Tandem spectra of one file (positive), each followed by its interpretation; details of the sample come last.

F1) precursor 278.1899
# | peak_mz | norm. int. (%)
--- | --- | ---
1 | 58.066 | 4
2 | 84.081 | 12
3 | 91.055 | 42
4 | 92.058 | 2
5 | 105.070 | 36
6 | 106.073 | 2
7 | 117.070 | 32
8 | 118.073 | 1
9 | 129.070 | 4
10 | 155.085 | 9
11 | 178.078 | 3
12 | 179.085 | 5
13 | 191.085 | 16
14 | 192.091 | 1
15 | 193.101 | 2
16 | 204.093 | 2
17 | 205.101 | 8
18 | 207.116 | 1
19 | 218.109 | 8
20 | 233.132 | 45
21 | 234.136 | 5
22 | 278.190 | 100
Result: [M+H]+, C20H23N, CN(C)CCC=C1c2ccccc2CCc2ccccc21, Amitriptyline [level 2]. Belongs to Benzenoids > Dibenzocycloheptenes. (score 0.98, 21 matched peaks). RT = 260 s.
Peak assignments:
- 58.066 C3H8N+ dimethyliminium
- 84.081 C5H10N+
- 91.055 C7H7+ benzyl/tropylium
- 105.070 C8H9+
- 117.070 C9H9+
- 129.070 C10H9+
- 155.085 C12H11+
- 179.085 C14H11+ (loss of C6H13N)
- 191.085 C15H11+ (loss of C5H13N)
- 193.101 C15H13+ (loss of C5H11N)
- 205.101 C16H13+ (*C=C1c2ccccc2CCc2ccccc21)
- 218.109 C17H14+•
- 233.132 C18H17+ (loss of C2H7N)
- 278.190 precursor

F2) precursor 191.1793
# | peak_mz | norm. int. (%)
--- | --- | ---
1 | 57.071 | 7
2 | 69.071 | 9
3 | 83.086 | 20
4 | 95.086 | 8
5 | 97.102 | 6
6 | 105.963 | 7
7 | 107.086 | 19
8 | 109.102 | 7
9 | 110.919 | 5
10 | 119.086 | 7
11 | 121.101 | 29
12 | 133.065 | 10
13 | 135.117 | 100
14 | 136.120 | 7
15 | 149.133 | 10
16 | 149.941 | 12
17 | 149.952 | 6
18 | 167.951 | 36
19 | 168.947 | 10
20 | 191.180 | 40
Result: The ion is C14H23+. RT = 318 s.
Peak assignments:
- 57.071 C4H9+
- 69.071 C5H9+
- 83.086 C6H11+
- 95.086 C7H11+ (loss of C7H12)
- 97.102 C7H13+ (loss of C7H10)
- 107.086 C8H11+ (loss of C6H12)
- 109.102 C8H13+ (loss of C6H10)
- 119.086 C9H11+ (loss of C5H12)
- 121.101 C9H13+ (loss of C5H10)
- 135.117 C10H15+ (loss of C4H8)
- 149.133 C11H17+ (loss of C3H6)
- 191.180 precursor
Chance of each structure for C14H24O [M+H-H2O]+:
- CC(C)=CC1(O)C2(C)CCC(C2)C1(C)C, p=0.08
- 2-methyl-4-(2,6,6-trimethylcyclohexen-1-yl)but-3-en-2-ol, CC1=C(C=CC(C)(C)O)C(C)(C)CCC1, p=0.04
- 1,2,3,3,5,6-hexamethylbicyclo[2.2.2]oct-5-en-2-ol, CC1=C(C)C2(C)CCC1C(C)(C)C2(C)O, p=0.03
- other, p=0.85

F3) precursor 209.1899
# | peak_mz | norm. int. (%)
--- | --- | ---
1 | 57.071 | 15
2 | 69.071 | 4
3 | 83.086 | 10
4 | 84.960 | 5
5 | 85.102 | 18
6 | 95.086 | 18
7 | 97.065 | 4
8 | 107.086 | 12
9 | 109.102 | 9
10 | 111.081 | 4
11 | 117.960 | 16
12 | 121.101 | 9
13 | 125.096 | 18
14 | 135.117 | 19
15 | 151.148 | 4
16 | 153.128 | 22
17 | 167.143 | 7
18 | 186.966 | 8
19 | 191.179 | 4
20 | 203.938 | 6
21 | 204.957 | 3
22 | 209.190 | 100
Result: The ion is C14H25O+. RT = 319 s.
Peak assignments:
- 57.071 C4H9+
- 69.071 C5H9+
- 83.086 C6H11+
- 85.102 C6H13+
- 95.086 C7H11+
- 97.065 C6H9O+
- 107.086 C8H11+
- 109.102 C8H13+
- 111.081 C7H11O+ (loss of C7H14)
- 121.101 C9H13+ (loss of C5H12O)
- 125.096 C8H13O+ (loss of C6H12)
- 135.117 C10H15+ (loss of C4H10O)
- 151.148 C11H19+ (loss of C3H6O)
- 153.128 C10H17O+ (loss of C4H8)
- 167.143 C11H19O+ (loss of C3H6)
- 191.179 C14H23+ (loss of H2O)
- 209.190 precursor

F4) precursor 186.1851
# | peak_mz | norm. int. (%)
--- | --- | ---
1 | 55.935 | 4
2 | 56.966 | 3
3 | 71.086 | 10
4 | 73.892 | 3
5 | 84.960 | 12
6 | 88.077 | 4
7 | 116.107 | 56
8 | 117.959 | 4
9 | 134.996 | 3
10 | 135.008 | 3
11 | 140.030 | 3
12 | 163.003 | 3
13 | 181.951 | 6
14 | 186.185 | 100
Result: Likely formula C11H23NO ([M+H]+, ion C11H24NO+). RT = 335 s.
Peak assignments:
- 71.086 C5H11+
- 88.077 C4H10NO+ (loss of C7H14)
- 116.107 C6H14NO+ (loss of C5H10)
- 186.185 precursor
Chance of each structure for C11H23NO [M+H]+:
- CCC(C)CNC(=O)C(C)C(C)C (in silico), p=0.20
- 3-methyl-N-(2-methylbutyl)pentanamide, CCC(C)CNC(=O)CC(C)CC, p=0.05
- N-[(2S)-2-methylbutyl]hexanamide, CCCCCC(=O)NCC(C)CC, p=0.05
- N-pentylhexanamide, CCCCCNC(=O)CCCCC, p=0.03
- other, p=0.67

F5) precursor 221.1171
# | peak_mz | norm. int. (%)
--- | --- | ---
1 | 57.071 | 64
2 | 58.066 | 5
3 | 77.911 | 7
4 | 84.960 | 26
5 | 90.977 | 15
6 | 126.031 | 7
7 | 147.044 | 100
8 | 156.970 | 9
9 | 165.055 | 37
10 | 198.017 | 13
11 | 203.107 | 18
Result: Likely formula C13H16O3 ([M+H]+, ion C13H17O3+). Likely class: Cinnamic acids and derivatives. RT = 357 s.
Peak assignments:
- 57.071 C4H9+
- 147.044 C9H7O2+ (loss of C4H10O)
- 165.055 C9H9O3+ (loss of C4H8)
- 203.107 C13H15O2+ (loss of H2O)
Chance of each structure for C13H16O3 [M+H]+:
- 3-(3-tert-butyl-4-hydroxyphenyl)prop-2-enoic acid, CC(C)(C)c1cc(C=CC(=O)O)ccc1O, p=0.47
- 3-(4-butoxyphenyl)prop-2-enoic acid, CCCCOc1ccc(C=CC(=O)O)cc1, p=0.06
- 3-(5-tert-butyl-2-hydroxyphenyl)prop-2-enoic acid, CC(C)(C)c1ccc(O)c(C=CC(=O)O)c1, p=0.05
- 3-[4-(2-methylpropoxy)phenyl]prop-2-enoic acid, CC(C)COc1ccc(C=CC(=O)O)cc1, p=0.04
- other, p=0.38

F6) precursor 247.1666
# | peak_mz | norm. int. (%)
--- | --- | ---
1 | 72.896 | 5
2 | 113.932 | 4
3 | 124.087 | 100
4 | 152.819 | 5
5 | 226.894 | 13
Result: The ion is C12H19N6+. This ion alone may not settle the call. RT = 434 s.
Peak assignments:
- 124.087 C6H10N3+

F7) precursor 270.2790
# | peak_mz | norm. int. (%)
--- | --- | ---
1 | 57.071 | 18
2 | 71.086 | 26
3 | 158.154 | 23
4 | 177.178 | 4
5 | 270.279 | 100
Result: Likely formula C17H35NO ([M+H]+, ion C17H36NO+). RT = 470 s.
Peak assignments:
- 57.071 C4H9+
- 71.086 C5H11+
- 158.154 C9H20NO+
- 270.279 precursor
Chance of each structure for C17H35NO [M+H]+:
- N,N-bis(2-ethylhexyl)formamide, CCCCC(CC)CN(C=O)CC(CC)CCCC, p=0.28
- N,N-dioctylformamide, CCCCCCCCN(C=O)CCCCCCCC, p=0.06
- N-octylnonanamide, CCCCCCCCNC(=O)CCCCCCCC, p=0.04
- other, p=0.62

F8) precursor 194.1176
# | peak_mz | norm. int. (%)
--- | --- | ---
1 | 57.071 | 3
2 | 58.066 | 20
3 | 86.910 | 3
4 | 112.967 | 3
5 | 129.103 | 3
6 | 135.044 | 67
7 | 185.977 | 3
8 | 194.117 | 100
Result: Likely formula C11H15NO2 ([M+H]+, ion C11H16NO2+). RT = 519 s.
Peak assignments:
- 58.066 C3H8N+
- 135.044 C8H7O2+ (loss of C3H9N)
- 194.117 precursor
Chance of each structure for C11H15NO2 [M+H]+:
- 1,3-Benzodioxolylbutanamine, CCC(N)Cc1ccc2c(c1)OCO2, p=0.11
- 3-[[ethyl(methyl)amino]methyl]benzoic acid, CCN(C)Cc1cccc(C(=O)O)c1, p=0.04
- CNC(C)Cc1cccc(C(=O)O)c1 (in silico), p=0.04
- other, p=0.81

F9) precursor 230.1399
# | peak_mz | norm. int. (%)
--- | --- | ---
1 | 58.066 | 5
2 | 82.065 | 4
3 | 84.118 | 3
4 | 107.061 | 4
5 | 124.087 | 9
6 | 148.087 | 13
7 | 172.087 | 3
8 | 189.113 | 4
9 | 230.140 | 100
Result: The ion is C12H16N5+. Likely class: Diazines. RT = 527 s.
Peak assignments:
- 58.066 C3H8N+
- 82.065 C5H8N+
- 107.061 C6H7N2+
- 124.087 C6H10N3+
- 148.087 C8H10N3+ (loss of C4H6N2)
- 172.087 C10H10N3+ (loss of C2H6N2)
- 230.140 precursor

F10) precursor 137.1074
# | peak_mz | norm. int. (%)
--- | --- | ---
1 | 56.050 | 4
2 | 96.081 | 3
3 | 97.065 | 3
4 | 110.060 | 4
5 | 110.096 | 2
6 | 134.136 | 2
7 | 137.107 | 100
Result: The ion is C8H13N2+. RT = 704 s.
Peak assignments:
- 56.050 C3H6N+ (loss of C5H7N)
- 96.081 C6H10N+ (loss of C2H3N)
- 110.096 C7H12N+ (loss of HCN)
- 137.107 precursor

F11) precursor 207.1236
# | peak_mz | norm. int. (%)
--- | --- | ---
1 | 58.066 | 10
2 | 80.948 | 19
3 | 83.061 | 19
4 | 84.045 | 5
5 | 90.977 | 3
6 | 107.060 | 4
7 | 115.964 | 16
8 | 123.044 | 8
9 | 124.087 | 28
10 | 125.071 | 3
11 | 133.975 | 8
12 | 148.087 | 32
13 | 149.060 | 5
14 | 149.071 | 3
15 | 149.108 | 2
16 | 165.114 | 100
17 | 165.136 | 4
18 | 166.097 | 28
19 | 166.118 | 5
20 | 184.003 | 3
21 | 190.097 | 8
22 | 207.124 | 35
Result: The ion is C10H15N4O+. RT = 706 s.
Peak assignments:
- 58.066 C3H8N+
- 83.061 C4H7N2+
- 84.045 C4H6NO+
- 107.060 C6H7N2+
- 124.087 C6H10N3+ (loss of C4H5NO)
- 148.087 C8H10N3+ (loss of C2H5NO)
- 165.114 C8H13N4+ (loss of C2H2O)
- 166.097 C8H12N3O+ (loss of C2H3N)
- 190.097 C10H12N3O+ (loss of NH3)
- 207.124 precursor

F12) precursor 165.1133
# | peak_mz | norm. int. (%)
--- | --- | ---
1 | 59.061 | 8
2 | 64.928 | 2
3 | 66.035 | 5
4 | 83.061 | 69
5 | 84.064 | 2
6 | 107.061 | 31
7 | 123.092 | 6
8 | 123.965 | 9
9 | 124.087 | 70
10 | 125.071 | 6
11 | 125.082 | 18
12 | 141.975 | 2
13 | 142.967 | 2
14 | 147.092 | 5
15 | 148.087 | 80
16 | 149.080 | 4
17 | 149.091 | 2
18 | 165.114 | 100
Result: The ion is C8H13N4+. RT = 708 s.
Peak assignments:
- 59.061 C2H7N2+
- 66.035 C4H4N+ (loss of C4H9N3)
- 83.061 C4H7N2+ (loss of C4H6N2)
- 107.061 C6H7N2+ (loss of C2H6N2)
- 123.092 C7H11N2+ (loss of CH2N2)
- 124.087 C6H10N3+ (loss of C2H3N)
- 125.082 C5H9N4+ (loss of C3H4)
- 148.087 C8H10N3+ (loss of NH3)
- 165.114 precursor

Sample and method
Mass spectrometer: Q Exactive
Material: standard mix of sulfamethazine, sulfamethizole, sulfachloropyridazine, amitriptyline, coumarin 314
Method: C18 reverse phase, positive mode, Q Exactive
Run type: standard
Data set: ONR Primary - Stool and Plasma
MassIVE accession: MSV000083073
